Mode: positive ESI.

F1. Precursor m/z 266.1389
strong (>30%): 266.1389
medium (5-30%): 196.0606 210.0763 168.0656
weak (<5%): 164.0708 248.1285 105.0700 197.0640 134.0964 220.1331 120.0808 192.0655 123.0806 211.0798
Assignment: The ion is C14H20NO4+. RT 0.8 min.
Annotated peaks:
  m/z 105.0700 C8H9+
  m/z 164.0708 C9H10NO2+
  m/z 168.0656 C8H10NO3+
  m/z 196.0606 C9H10NO4+
  m/z 210.0763 C10H12NO4+
  m/z 248.1285 C14H18NO3+
  m/z 266.1389 C14H20NO4+ precursor

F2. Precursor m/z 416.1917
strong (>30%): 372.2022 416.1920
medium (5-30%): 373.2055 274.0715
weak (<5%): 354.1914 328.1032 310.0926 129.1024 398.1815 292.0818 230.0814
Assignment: No annotation. RT 0.7 min.

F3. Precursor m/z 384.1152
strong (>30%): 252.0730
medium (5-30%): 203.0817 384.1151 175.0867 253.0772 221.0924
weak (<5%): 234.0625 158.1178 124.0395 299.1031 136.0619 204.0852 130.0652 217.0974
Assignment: Level 3: C14H17N5O8 | [M+H]+ | S-N6-succinyladenosine or isomer | O=C(O)CC(Nc1ncnc2c1ncn2C1OC(CO)C(O)C1O)C(=O)O. Class: Purine nucleosides. RT 0.7 min.
Annotated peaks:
  m/z 136.0619 C5H6N5+
  m/z 234.0625 C9H8N5O3+
  m/z 252.0730 C9H10N5O4+
  m/z 384.1151 C14H18N5O8+ precursor

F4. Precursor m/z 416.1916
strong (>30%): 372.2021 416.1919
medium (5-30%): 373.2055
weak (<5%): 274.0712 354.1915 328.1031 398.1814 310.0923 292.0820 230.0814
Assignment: Unknown. RT 0.8 min.

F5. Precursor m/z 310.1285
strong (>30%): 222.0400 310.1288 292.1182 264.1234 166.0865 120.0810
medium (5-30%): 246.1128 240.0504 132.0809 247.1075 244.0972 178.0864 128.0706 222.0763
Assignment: Ion C15H20NO6+, likely [M+H]+ of C15H19NO6; structure open. Class: Carboxylic acids and derivatives. RT 0.9 min.
Annotated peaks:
  m/z 128.0706 C6H10NO2+
  m/z 132.0809 C9H10N+
  m/z 166.0865 C9H12NO2+
  m/z 178.0864 C10H12NO2+
  m/z 222.0400 C10H8NO5+
  m/z 222.0763 C11H12NO4+
  m/z 240.0504 C10H10NO6+
  m/z 244.0972 C14H14NO3+
  m/z 246.1128 C14H16NO3+
  m/z 264.1234 C14H18NO4+
  m/z 292.1182 C15H18NO5+
  m/z 310.1288 C15H20NO6+ precursor

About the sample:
Organism or sample type: Lysinibacillus sp. YR326
Instrument: Q Exactive
Run details: strain: Lysinibacillus sp. YR326; material: culture supernatant; medium: R2A; extract: methanol-water (1:1); method: C18 reverse phase, positive mode, Q Exactive
Data set: Populus trees 153 microbial isolates
Accession: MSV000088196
